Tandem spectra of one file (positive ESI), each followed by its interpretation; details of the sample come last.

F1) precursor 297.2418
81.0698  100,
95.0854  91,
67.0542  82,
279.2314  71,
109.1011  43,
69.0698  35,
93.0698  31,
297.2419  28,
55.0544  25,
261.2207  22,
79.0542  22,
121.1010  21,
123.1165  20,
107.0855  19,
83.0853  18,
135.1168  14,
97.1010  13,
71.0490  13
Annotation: The ion is C18H33O3+. (p = 1.00). RT = 6.7 min.
Peaks: 297.2419 = C18H33O3+ (precursor); 279.2314 = C18H31O2+ (H2O lost); 261.2207 = C18H29O+ (2 H2O lost); 135.1168 = C10H15+ (C8H18O3 lost); 123.1165 = C9H15+ (C9H18O3 lost); 121.1010 = C9H13+ (C9H20O3 lost); 109.1011 = C8H13+ (C10H20O3 lost); 107.0855 = C8H11+ (C10H22O3 lost); 97.1010 = C7H13+; 95.0854 = C7H11+; 93.0698 = C7H9+; 83.0853 = C6H11+; 81.0698 = C6H9+; 79.0542 = C6H7+; 71.0490 = C4H7O+; 69.0698 = C5H9+; 67.0542 = C5H7+; 55.0544 = C4H7+

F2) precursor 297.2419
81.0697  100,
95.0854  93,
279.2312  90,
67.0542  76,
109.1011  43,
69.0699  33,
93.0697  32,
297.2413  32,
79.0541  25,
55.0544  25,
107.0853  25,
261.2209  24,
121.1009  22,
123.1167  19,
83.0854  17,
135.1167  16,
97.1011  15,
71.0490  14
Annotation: The ion is C18H33O3+. (p = 1.00). RT = 6.8 min.
Peaks: 297.2413 = C18H33O3+ (precursor); 279.2312 = C18H31O2+ (H2O lost); 261.2209 = C18H29O+ (2 H2O lost); 135.1167 = C10H15+ (C8H18O3 lost); 123.1167 = C9H15+ (C9H18O3 lost); 121.1009 = C9H13+ (C9H20O3 lost); 109.1011 = C8H13+ (C10H20O3 lost); 107.0853 = C8H11+ (C10H22O3 lost); 97.1011 = C7H13+; 95.0854 = C7H11+; 93.0697 = C7H9+; 83.0854 = C6H11+; 81.0697 = C6H9+; 79.0541 = C6H7+; 71.0490 = C4H7O+; 69.0699 = C5H9+; 67.0542 = C5H7+; 55.0544 = C4H7+

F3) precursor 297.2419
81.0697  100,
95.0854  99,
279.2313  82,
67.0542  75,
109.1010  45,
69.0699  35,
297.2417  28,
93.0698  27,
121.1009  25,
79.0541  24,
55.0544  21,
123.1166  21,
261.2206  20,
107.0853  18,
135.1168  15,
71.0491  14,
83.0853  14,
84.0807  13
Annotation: Lipid FA 18:2;O (C18H32O3, [M+H]+), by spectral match. Belongs to fatty acid. RT = 6.7 min.
Peaks: 297.2417 = C18H33O3+ (precursor); 279.2313 = C18H31O2+ (H2O lost); 261.2206 = C18H29O+ (2 H2O lost); 135.1168 = C10H15+ (C8H18O3 lost); 123.1166 = C9H15+ (C9H18O3 lost); 121.1009 = C9H13+ (C9H20O3 lost); 109.1010 = C8H13+ (C10H20O3 lost); 107.0853 = C8H11+ (C10H22O3 lost); 95.0854 = C7H11+; 93.0698 = C7H9+; 83.0853 = C6H11+; 81.0697 = C6H9+; 79.0541 = C6H7+; 71.0491 = C4H7O+; 69.0699 = C5H9+; 67.0542 = C5H7+; 55.0544 = C4H7+

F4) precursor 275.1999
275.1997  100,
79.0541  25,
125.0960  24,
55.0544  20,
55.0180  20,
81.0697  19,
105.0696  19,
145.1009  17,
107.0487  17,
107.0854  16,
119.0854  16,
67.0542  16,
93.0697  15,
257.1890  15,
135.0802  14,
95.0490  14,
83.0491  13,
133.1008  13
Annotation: The ion is C18H27O2+. (p = 1.00). RT = 6.8 min.
Peaks: 275.1997 = C18H27O2+ (precursor); 257.1890 = C18H25O+ (H2O lost); 145.1009 = C11H13+ (C7H14O2 lost); 135.0802 = C9H11O+ (C9H16O lost); 133.1008 = C10H13+ (C8H14O2 lost); 125.0960 = C8H13O+ (C10H14O lost); 119.0854 = C9H11+ (C9H16O2 lost); 107.0854 = C8H11+ (C10H16O2 lost); 107.0487 = C7H7O+ (C11H20O lost); 105.0696 = C8H9+ (C10H18O2 lost); 95.0490 = C6H7O+ (C12H20O lost); 93.0697 = C7H9+ (C11H18O2 lost); 83.0491 = C5H7O+ (C13H20O lost); 81.0697 = C6H9+ (C12H18O2 lost); 79.0541 = C6H7+ (C12H20O2 lost); 67.0542 = C5H7+; 55.0544 = C4H7+; 55.0180 = C3H3O+

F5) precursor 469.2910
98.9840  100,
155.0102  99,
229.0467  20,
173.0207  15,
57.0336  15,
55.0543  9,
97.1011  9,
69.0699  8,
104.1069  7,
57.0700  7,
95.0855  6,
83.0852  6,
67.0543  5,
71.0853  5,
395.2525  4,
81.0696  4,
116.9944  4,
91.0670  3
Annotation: [M+H]+ of LPG O-16:1, C22H45O8P. (p = 0.93). RT = 6.7 min.
Peaks: 229.0467 = C6H14O7P+; 173.0207 = C3H10O6P+; 155.0102 = C3H8O5P+; 98.9840 = H4O4P+; 97.1011 = C7H13+; 95.0855 = C7H11+; 83.0852 = C6H11+; 71.0853 = C5H11+; 69.0699 = C5H9+; 67.0543 = C5H7+; 57.0700 = C4H9+; 57.0336 = C3H5O+; 55.0543 = C4H7+

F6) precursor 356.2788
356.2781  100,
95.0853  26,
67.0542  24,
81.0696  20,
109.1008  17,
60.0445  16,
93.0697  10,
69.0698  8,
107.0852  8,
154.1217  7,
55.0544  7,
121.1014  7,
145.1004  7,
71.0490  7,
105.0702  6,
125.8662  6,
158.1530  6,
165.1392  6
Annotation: The ion is C20H38NO4+. (p = 1.00). RT = 6.6 min.
Peaks: 356.2781 = C20H38NO4+ (precursor); 158.1530 = C9H20NO+ (C11H18O3 lost); 154.1217 = C9H16NO+; 145.1004 = C11H13+; 121.1014 = C9H13+; 109.1008 = C8H13+; 107.0852 = C8H11+; 105.0702 = C8H9+; 95.0853 = C7H11+; 93.0697 = C7H9+; 81.0696 = C6H9+; 71.0490 = C4H7O+; 69.0698 = C5H9+; 67.0542 = C5H7+; 60.0445 = C2H6NO+; 55.0544 = C4H7+

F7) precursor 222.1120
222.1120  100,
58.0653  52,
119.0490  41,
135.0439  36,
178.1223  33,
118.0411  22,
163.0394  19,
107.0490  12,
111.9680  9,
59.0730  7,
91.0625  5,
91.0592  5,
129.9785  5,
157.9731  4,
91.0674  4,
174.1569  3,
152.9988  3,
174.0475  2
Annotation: The ion is C12H16NO3+. (p = 1.00). RT = 6.6 min.
Peaks: 222.1120 = C12H16NO3+ (precursor); 178.1223 = C11H16NO+ (CO2 lost); 163.0394 = C9H7O3+ (C3H9N lost); 135.0439 = C8H7O2+ (C4H9NO lost); 119.0490 = C8H7O+ (C4H9NO2 lost); 118.0411 = C8H6O+•; 107.0490 = C7H7O+ (C5H9NO2 lost); 58.0653 = C3H8N+ (C9H8O3 lost)

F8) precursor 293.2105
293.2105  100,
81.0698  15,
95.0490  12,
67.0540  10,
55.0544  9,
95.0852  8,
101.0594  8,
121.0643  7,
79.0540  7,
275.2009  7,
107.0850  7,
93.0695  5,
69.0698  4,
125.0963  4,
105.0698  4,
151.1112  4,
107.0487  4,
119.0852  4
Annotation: The ion is C18H29O3+. Likely class: Fatty Acyls. (p = 1.00). RT = 6.6 min.
Peaks: 293.2105 = C18H29O3+ (precursor); 275.2009 = C18H27O2+ (H2O lost); 151.1112 = C10H15O+ (C8H14O2 lost); 125.0963 = C8H13O+ (C10H16O2 lost); 121.0643 = C8H9O+ (C10H20O2 lost); 119.0852 = C9H11+ (C9H18O3 lost); 107.0850 = C8H11+ (C10H18O3 lost); 107.0487 = C7H7O+ (C11H22O2 lost); 105.0698 = C8H9+ (C10H20O3 lost); 101.0594 = C5H9O2+ (C13H20O lost); 95.0852 = C7H11+ (C11H18O3 lost); 95.0490 = C6H7O+ (C12H22O2 lost); 93.0695 = C7H9+; 81.0698 = C6H9+; 79.0540 = C6H7+; 69.0698 = C5H9+; 67.0540 = C5H7+; 55.0544 = C4H7+

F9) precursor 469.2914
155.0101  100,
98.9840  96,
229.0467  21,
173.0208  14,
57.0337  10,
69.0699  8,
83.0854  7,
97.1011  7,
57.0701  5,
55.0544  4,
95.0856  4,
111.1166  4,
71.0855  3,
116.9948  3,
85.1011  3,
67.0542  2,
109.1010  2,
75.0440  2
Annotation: [M+H]+ of LPG O-16:1, C22H45O8P. (p = 0.93). RT = 6.7 min.
Peaks: 229.0467 = C6H14O7P+; 173.0208 = C3H10O6P+; 155.0101 = C3H8O5P+; 98.9840 = H4O4P+; 97.1011 = C7H13+; 83.0854 = C6H11+; 69.0699 = C5H9+; 57.0701 = C4H9+; 57.0337 = C3H5O+; 55.0544 = C4H7+

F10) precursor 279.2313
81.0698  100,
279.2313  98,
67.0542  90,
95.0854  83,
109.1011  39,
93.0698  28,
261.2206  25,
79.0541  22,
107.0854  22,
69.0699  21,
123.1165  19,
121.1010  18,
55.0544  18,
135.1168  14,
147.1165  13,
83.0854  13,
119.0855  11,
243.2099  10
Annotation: The ion is C18H31O2+. Likely class: Fatty Acyls. (p = 1.00). RT = 6.8 min.
Peaks: 279.2313 = C18H31O2+ (precursor); 261.2206 = C18H29O+ (H2O lost); 243.2099 = C18H27+ (2 H2O lost); 147.1165 = C11H15+ (C7H16O2 lost); 135.1168 = C10H15+ (C8H16O2 lost); 123.1165 = C9H15+ (C9H16O2 lost); 121.1010 = C9H13+ (C9H18O2 lost); 119.0855 = C9H11+ (C9H20O2 lost); 109.1011 = C8H13+ (C10H18O2 lost); 107.0854 = C8H11+ (C10H20O2 lost); 95.0854 = C7H11+ (C11H20O2 lost); 93.0698 = C7H9+ (C11H22O2 lost); 83.0854 = C6H11+ (C12H20O2 lost); 81.0698 = C6H9+ (C12H22O2 lost); 79.0541 = C6H7+; 69.0699 = C5H9+; 67.0542 = C5H7+; 55.0544 = C4H7+

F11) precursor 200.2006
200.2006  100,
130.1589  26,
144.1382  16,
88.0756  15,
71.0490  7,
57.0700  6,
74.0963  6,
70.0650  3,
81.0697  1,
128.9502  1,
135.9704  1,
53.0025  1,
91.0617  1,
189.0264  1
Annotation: Likely formula C12H25NO ([M+H]+, ion C12H26NO+). (p = 0.99). RT = 6.6 min.
Structure candidates for C12H25NO [M+H]+, most likely first: N,N-dibutylbutanamide, CCCCN(CCCC)C(=O)CCC, p=0.47; something else, p=0.53
Peaks: 200.2006 = C12H26NO+ (precursor); 144.1382 = C8H18NO+ (C4H8 lost); 130.1589 = C8H20N+ (C4H6O lost); 88.0756 = C4H10NO+ (C8H16 lost); 81.0697 = C6H9+ (C6H17NO lost); 74.0963 = C4H12N+ (C8H14O lost); 71.0490 = C4H7O+ (C8H19N lost); 70.0650 = C4H8N+ (C8H18O lost); 57.0700 = C4H9+ (C8H17NO lost)

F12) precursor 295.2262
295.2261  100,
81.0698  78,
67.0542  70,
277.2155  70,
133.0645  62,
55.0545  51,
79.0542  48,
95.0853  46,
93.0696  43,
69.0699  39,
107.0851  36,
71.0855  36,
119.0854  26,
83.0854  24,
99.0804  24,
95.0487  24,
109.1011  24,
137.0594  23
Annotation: The ion is C18H31O3+. (p = 1.00). RT = 6.6 min.
Peaks: 295.2261 = C18H31O3+ (precursor); 277.2155 = C18H29O2+ (H2O lost); 137.0594 = C8H9O2+ (C10H22O lost); 133.0645 = C9H9O+ (C9H22O2 lost); 119.0854 = C9H11+ (C9H20O3 lost); 109.1011 = C8H13+ (C10H18O3 lost); 107.0851 = C8H11+ (C10H20O3 lost); 99.0804 = C6H11O+ (C12H20O2 lost); 95.0853 = C7H11+; 95.0487 = C6H7O+; 93.0696 = C7H9+; 83.0854 = C6H11+; 81.0698 = C6H9+; 79.0542 = C6H7+; 71.0855 = C5H11+; 69.0699 = C5H9+; 67.0542 = C5H7+; 55.0545 = C4H7+

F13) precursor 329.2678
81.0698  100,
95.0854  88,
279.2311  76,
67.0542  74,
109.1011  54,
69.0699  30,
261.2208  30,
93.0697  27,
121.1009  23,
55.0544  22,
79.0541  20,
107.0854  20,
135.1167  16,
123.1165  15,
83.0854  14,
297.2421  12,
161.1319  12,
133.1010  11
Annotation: The ion is C19H37O4+. (p = 1.00). RT = 6.9 min.
Peaks: 297.2421 = C18H33O3+ (CH4O lost); 279.2311 = C18H31O2+ (CH6O2 lost); 261.2208 = C18H29O+ (CH8O3 lost); 161.1319 = C12H17+ (C7H20O4 lost); 135.1167 = C10H15+ (C9H22O4 lost); 133.1010 = C10H13+ (C9H24O4 lost); 123.1165 = C9H15+; 121.1009 = C9H13+; 109.1011 = C8H13+; 107.0854 = C8H11+; 95.0854 = C7H11+; 93.0697 = C7H9+; 83.0854 = C6H11+; 81.0698 = C6H9+; 79.0541 = C6H7+; 69.0699 = C5H9+; 67.0542 = C5H7+; 55.0544 = C4H7+

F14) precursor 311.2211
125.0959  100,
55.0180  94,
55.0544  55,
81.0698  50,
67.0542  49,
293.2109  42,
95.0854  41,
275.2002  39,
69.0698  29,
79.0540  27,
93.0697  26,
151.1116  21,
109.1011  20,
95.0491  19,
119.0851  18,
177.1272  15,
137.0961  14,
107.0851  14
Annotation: The ion is C18H31O4+. (p = 1.00). RT = 6.8 min.
Peaks: 293.2109 = C18H29O3+ (H2O lost); 275.2002 = C18H27O2+ (2 H2O lost); 177.1272 = C12H17O+ (C6H14O3 lost); 151.1116 = C10H15O+ (C8H16O3 lost); 137.0961 = C9H13O+ (C9H18O3 lost); 125.0959 = C8H13O+ (C10H18O3 lost); 119.0851 = C9H11+ (C9H20O4 lost); 109.1011 = C8H13+; 107.0851 = C8H11+; 95.0854 = C7H11+; 95.0491 = C6H7O+; 93.0697 = C7H9+; 81.0698 = C6H9+; 79.0540 = C6H7+; 69.0698 = C5H9+; 67.0542 = C5H7+; 55.0544 = C4H7+; 55.0180 = C3H3O+

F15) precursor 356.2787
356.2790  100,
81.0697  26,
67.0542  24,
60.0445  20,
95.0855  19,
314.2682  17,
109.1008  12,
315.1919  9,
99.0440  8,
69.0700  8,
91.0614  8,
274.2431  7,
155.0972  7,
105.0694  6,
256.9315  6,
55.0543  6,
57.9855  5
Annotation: The ion is C20H38NO4+. (p = 1.00). RT = 6.8 min.
Peaks: 356.2790 = C20H38NO4+ (precursor); 314.2682 = C18H36NO3+ (C2H2O lost); 109.1008 = C8H13+; 105.0694 = C8H9+; 99.0440 = C5H7O2+; 95.0855 = C7H11+; 81.0697 = C6H9+; 69.0700 = C5H9+; 67.0542 = C5H7+; 60.0445 = C2H6NO+; 55.0543 = C4H7+

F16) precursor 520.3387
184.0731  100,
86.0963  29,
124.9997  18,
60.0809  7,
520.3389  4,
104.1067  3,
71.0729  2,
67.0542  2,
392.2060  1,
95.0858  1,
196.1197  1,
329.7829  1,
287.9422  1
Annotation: lysophosphatidylcholine; LPC 18:2; C26H50NO7P; [M+H]+. RT = 6.9 min.
Peaks: 520.3389 = C26H51NO7P+ (precursor); 184.0731 = C5H15NO4P+; 124.9997 = C2H6O4P+; 86.0963 = C5H12N+; 60.0809 = C3H10N+

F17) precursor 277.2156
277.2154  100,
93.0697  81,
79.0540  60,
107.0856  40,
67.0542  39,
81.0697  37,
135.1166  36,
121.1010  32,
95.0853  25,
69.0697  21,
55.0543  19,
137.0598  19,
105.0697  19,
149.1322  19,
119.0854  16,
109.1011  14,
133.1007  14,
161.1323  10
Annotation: The ion is C18H29O2+. (p = 1.00). RT = 6.6 min.
Peaks: 277.2154 = C18H29O2+ (precursor); 161.1323 = C12H17+ (C6H12O2 lost); 149.1322 = C11H17+ (C7H12O2 lost); 137.0598 = C8H9O2+ (C10H20 lost); 135.1166 = C10H15+ (C8H14O2 lost); 133.1007 = C10H13+ (C8H16O2 lost); 121.1010 = C9H13+ (C9H16O2 lost); 119.0854 = C9H11+ (C9H18O2 lost); 109.1011 = C8H13+ (C10H16O2 lost); 107.0856 = C8H11+ (C10H18O2 lost); 105.0697 = C8H9+ (C10H20O2 lost); 95.0853 = C7H11+ (C11H18O2 lost); 93.0697 = C7H9+ (C11H20O2 lost); 81.0697 = C6H9+ (C12H20O2 lost); 79.0540 = C6H7+ (C12H22O2 lost); 69.0697 = C5H9+; 67.0542 = C5H7+; 55.0543 = C4H7+

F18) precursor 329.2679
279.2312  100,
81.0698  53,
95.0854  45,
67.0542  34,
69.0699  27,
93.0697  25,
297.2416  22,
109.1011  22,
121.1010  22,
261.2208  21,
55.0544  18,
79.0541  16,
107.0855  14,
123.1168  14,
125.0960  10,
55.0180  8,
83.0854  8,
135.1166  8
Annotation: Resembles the [M+H]+ spectrum of FA 18:1;O2 (m/z 315.2530); the precursor differs by +CH2. Likely C19H36O4, observed as [M+H]+. Likely change: one more CH2 (methylated form or homolog). The formula is firmer than the structure. RT = 6.8 min.
Peaks: 279.2312 = C18H31O2+ (CH6O2 lost); 261.2208 = C18H29O+ (CH8O3 lost); 135.1166 = C10H15+ (C9H22O4 lost); 125.0960 = C8H13O+; 123.1168 = C9H15+; 121.1010 = C9H13+; 109.1011 = C8H13+; 107.0855 = C8H11+; 95.0854 = C7H11+; 93.0697 = C7H9+; 83.0854 = C6H11+; 81.0698 = C6H9+; 79.0541 = C6H7+; 69.0699 = C5H9+; 67.0542 = C5H7+; 55.0544 = C4H7+

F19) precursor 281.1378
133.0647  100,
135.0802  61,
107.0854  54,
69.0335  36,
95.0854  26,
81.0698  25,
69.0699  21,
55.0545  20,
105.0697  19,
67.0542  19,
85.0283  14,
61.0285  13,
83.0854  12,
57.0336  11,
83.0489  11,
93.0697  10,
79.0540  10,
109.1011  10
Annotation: The ion is C15H21O5+. (p = 0.98). RT = 6.6 min.
Peaks: 135.0802 = C9H11O+ (C6H10O4 lost); 133.0647 = C9H9O+ (C6H12O4 lost); 109.1011 = C8H13+ (C7H8O5 lost); 107.0854 = C8H11+ (C7H10O5 lost); 105.0697 = C8H9+ (C7H12O5 lost); 95.0854 = C7H11+ (C8H10O5 lost); 93.0697 = C7H9+ (C8H12O5 lost); 85.0283 = C4H5O2+ (C11H16O3 lost); 83.0854 = C6H11+ (C9H10O5 lost); 83.0489 = C5H7O+ (C10H14O4 lost); 81.0698 = C6H9+; 79.0540 = C6H7+; 69.0699 = C5H9+; 69.0335 = C4H5O+; 67.0542 = C5H7+; 61.0285 = C2H5O2+; 57.0336 = C3H5O+; 55.0545 = C4H7+

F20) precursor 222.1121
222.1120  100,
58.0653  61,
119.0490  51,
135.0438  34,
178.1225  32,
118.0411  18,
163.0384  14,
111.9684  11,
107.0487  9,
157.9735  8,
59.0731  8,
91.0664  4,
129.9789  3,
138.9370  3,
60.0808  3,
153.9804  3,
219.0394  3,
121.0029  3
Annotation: The ion is C12H16NO3+. (p = 1.00). RT = 6.7 min.
Peaks: 222.1120 = C12H16NO3+ (precursor); 178.1225 = C11H16NO+ (CO2 lost); 163.0384 = C9H7O3+ (C3H9N lost); 135.0438 = C8H7O2+ (C4H9NO lost); 119.0490 = C8H7O+ (C4H9NO2 lost); 118.0411 = C8H6O+•; 107.0487 = C7H7O+ (C5H9NO2 lost); 60.0808 = C3H10N+ (C9H6O3 lost); 58.0653 = C3H8N+ (C9H8O3 lost)

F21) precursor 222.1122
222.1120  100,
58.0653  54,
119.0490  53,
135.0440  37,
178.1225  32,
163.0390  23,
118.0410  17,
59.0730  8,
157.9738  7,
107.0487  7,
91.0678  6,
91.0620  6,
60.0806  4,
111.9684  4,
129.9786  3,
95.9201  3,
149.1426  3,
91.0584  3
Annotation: The ion is C12H16NO3+. (p = 1.00). RT = 6.7 min.
Peaks: 222.1120 = C12H16NO3+ (precursor); 178.1225 = C11H16NO+ (CO2 lost); 163.0390 = C9H7O3+ (C3H9N lost); 135.0440 = C8H7O2+ (C4H9NO lost); 119.0490 = C8H7O+ (C4H9NO2 lost); 118.0410 = C8H6O+•; 107.0487 = C7H7O+ (C5H9NO2 lost); 60.0806 = C3H10N+ (C9H6O3 lost); 58.0653 = C3H8N+ (C9H8O3 lost)

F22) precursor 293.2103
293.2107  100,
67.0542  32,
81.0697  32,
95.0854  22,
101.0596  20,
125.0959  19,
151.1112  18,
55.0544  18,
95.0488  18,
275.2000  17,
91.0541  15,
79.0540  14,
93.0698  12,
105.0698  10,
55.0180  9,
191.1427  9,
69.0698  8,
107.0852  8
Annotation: The ion is C18H29O3+. Likely class: Fatty Acyls. (p = 1.00). RT = 6.7 min.
Peaks: 293.2107 = C18H29O3+ (precursor); 275.2000 = C18H27O2+ (H2O lost); 191.1427 = C13H19O+ (C5H10O2 lost); 151.1112 = C10H15O+ (C8H14O2 lost); 125.0959 = C8H13O+ (C10H16O2 lost); 107.0852 = C8H11+ (C10H18O3 lost); 105.0698 = C8H9+ (C10H20O3 lost); 101.0596 = C5H9O2+ (C13H20O lost); 95.0854 = C7H11+ (C11H18O3 lost); 95.0488 = C6H7O+ (C12H22O2 lost); 93.0698 = C7H9+; 91.0541 = C7H7+; 81.0697 = C6H9+; 79.0540 = C6H7+; 69.0698 = C5H9+; 67.0542 = C5H7+; 55.0544 = C4H7+; 55.0180 = C3H3O+

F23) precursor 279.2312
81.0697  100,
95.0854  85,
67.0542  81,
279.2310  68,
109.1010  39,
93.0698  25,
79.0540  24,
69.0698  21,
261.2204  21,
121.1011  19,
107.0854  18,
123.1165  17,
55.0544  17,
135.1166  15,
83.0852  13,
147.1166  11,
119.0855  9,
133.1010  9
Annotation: The ion is C18H31O2+. Likely class: Fatty Acyls. (p = 1.00). RT = 6.7 min.
Peaks: 279.2310 = C18H31O2+ (precursor); 261.2204 = C18H29O+ (H2O lost); 147.1166 = C11H15+ (C7H16O2 lost); 135.1166 = C10H15+ (C8H16O2 lost); 133.1010 = C10H13+ (C8H18O2 lost); 123.1165 = C9H15+ (C9H16O2 lost); 121.1011 = C9H13+ (C9H18O2 lost); 119.0855 = C9H11+ (C9H20O2 lost); 109.1010 = C8H13+ (C10H18O2 lost); 107.0854 = C8H11+ (C10H20O2 lost); 95.0854 = C7H11+ (C11H20O2 lost); 93.0698 = C7H9+ (C11H22O2 lost); 83.0852 = C6H11+ (C12H20O2 lost); 81.0697 = C6H9+ (C12H22O2 lost); 79.0540 = C6H7+; 69.0698 = C5H9+; 67.0542 = C5H7+; 55.0544 = C4H7+

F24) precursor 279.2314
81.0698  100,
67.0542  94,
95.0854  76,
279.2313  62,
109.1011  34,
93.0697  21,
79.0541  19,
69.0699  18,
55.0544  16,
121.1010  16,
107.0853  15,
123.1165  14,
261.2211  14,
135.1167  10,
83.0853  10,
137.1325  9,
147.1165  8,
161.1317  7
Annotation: The ion is C18H31O2+. Likely class: Fatty Acyls. (p = 1.00). RT = 6.7 min.
Peaks: 279.2313 = C18H31O2+ (precursor); 261.2211 = C18H29O+ (H2O lost); 161.1317 = C12H17+ (C6H14O2 lost); 147.1165 = C11H15+ (C7H16O2 lost); 137.1325 = C10H17+ (C8H14O2 lost); 135.1167 = C10H15+ (C8H16O2 lost); 123.1165 = C9H15+ (C9H16O2 lost); 121.1010 = C9H13+ (C9H18O2 lost); 109.1011 = C8H13+ (C10H18O2 lost); 107.0853 = C8H11+ (C10H20O2 lost); 95.0854 = C7H11+ (C11H20O2 lost); 93.0697 = C7H9+ (C11H22O2 lost); 83.0853 = C6H11+ (C12H20O2 lost); 81.0698 = C6H9+ (C12H22O2 lost); 79.0541 = C6H7+; 69.0699 = C5H9+; 67.0542 = C5H7+; 55.0544 = C4H7+

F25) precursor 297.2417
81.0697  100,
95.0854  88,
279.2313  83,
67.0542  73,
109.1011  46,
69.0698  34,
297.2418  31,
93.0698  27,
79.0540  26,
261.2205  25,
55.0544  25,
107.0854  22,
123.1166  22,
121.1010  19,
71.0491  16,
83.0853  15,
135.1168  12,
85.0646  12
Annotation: The ion is C18H33O3+. (p = 1.00). RT = 6.6 min.
Peaks: 297.2418 = C18H33O3+ (precursor); 279.2313 = C18H31O2+ (H2O lost); 261.2205 = C18H29O+ (2 H2O lost); 135.1168 = C10H15+ (C8H18O3 lost); 123.1166 = C9H15+ (C9H18O3 lost); 121.1010 = C9H13+ (C9H20O3 lost); 109.1011 = C8H13+ (C10H20O3 lost); 107.0854 = C8H11+ (C10H22O3 lost); 95.0854 = C7H11+; 93.0698 = C7H9+; 85.0646 = C5H9O+; 83.0853 = C6H11+; 81.0697 = C6H9+; 79.0540 = C6H7+; 71.0491 = C4H7O+; 69.0698 = C5H9+; 67.0542 = C5H7+; 55.0544 = C4H7+

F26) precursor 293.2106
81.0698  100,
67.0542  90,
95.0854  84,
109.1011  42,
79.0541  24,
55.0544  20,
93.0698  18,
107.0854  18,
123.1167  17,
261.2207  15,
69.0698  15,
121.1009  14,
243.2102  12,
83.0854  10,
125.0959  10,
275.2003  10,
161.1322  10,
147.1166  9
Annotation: The ion is C18H29O3+. Likely class: Fatty Acyls. (p = 1.00). RT = 6.8 min.
Peaks: 275.2003 = C18H27O2+ (H2O lost); 161.1322 = C12H17+ (C6H12O3 lost); 147.1166 = C11H15+ (C7H14O3 lost); 125.0959 = C8H13O+ (C10H16O2 lost); 123.1167 = C9H15+ (C9H14O3 lost); 121.1009 = C9H13+ (C9H16O3 lost); 109.1011 = C8H13+ (C10H16O3 lost); 107.0854 = C8H11+ (C10H18O3 lost); 95.0854 = C7H11+ (C11H18O3 lost); 93.0698 = C7H9+; 83.0854 = C6H11+; 81.0698 = C6H9+; 79.0541 = C6H7+; 69.0698 = C5H9+; 67.0542 = C5H7+; 55.0544 = C4H7+

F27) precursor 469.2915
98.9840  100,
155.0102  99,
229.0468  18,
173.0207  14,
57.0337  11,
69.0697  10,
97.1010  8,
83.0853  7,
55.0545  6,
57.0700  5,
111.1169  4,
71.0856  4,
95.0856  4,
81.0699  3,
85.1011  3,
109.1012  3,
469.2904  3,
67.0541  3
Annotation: [M+H]+ of LPG O-16:1, C22H45O8P. (p = 0.93). RT = 6.9 min.
Peaks: 469.2904 = C22H46O8P+ (precursor); 229.0468 = C6H14O7P+; 173.0207 = C3H10O6P+; 155.0102 = C3H8O5P+; 111.1169 = C8H15+; 98.9840 = H4O4P+; 97.1010 = C7H13+; 83.0853 = C6H11+; 69.0697 = C5H9+; 57.0700 = C4H9+; 57.0337 = C3H5O+; 55.0545 = C4H7+

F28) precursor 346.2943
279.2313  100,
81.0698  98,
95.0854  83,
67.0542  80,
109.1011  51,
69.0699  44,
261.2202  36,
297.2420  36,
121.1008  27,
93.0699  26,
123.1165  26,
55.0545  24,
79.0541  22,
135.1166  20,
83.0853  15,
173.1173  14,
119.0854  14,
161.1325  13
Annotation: Likely formula C19H36O4 ([M+NH4]+, ion C19H40NO4+). (p = 0.94). RT = 6.8 min.
Peaks: 297.2420 = C18H33O3+ (CH7NO lost); 279.2313 = C18H31O2+ (CH9NO2 lost); 261.2202 = C18H29O+ (CH11NO3 lost); 173.1173 = C9H17O3+ (C10H23NO lost); 161.1325 = C12H17+ (C7H23NO4 lost); 135.1166 = C10H15+; 123.1165 = C9H15+; 121.1008 = C9H13+; 119.0854 = C9H11+; 109.1011 = C8H13+; 95.0854 = C7H11+; 93.0699 = C7H9+; 83.0853 = C6H11+; 81.0698 = C6H9+; 79.0541 = C6H7+; 69.0699 = C5H9+; 67.0542 = C5H7+; 55.0545 = C4H7+

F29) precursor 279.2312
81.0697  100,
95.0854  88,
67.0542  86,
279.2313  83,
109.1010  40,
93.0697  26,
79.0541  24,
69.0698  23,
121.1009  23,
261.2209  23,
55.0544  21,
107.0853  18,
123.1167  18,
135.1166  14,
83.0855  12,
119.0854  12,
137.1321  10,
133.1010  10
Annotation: The ion is C18H31O2+. Likely class: Fatty Acyls. (p = 1.00). RT = 6.6 min.
Peaks: 279.2313 = C18H31O2+ (precursor); 261.2209 = C18H29O+ (H2O lost); 137.1321 = C10H17+ (C8H14O2 lost); 135.1166 = C10H15+ (C8H16O2 lost); 133.1010 = C10H13+ (C8H18O2 lost); 123.1167 = C9H15+ (C9H16O2 lost); 121.1009 = C9H13+ (C9H18O2 lost); 119.0854 = C9H11+ (C9H20O2 lost); 109.1010 = C8H13+ (C10H18O2 lost); 107.0853 = C8H11+ (C10H20O2 lost); 95.0854 = C7H11+ (C11H20O2 lost); 93.0697 = C7H9+ (C11H22O2 lost); 83.0855 = C6H11+ (C12H20O2 lost); 81.0697 = C6H9+ (C12H22O2 lost); 79.0541 = C6H7+; 69.0698 = C5H9+; 67.0542 = C5H7+; 55.0544 = C4H7+

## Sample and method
Species: Mus musculus
MS platform: Q Exactive
Preparation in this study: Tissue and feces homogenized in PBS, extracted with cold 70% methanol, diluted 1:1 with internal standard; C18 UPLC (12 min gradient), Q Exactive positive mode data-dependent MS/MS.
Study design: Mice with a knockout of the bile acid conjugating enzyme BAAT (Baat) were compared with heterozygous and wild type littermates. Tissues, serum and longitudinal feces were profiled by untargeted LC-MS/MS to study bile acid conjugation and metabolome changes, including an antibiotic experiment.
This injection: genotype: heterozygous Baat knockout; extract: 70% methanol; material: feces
Study: BAAT knockout mouse metabolome
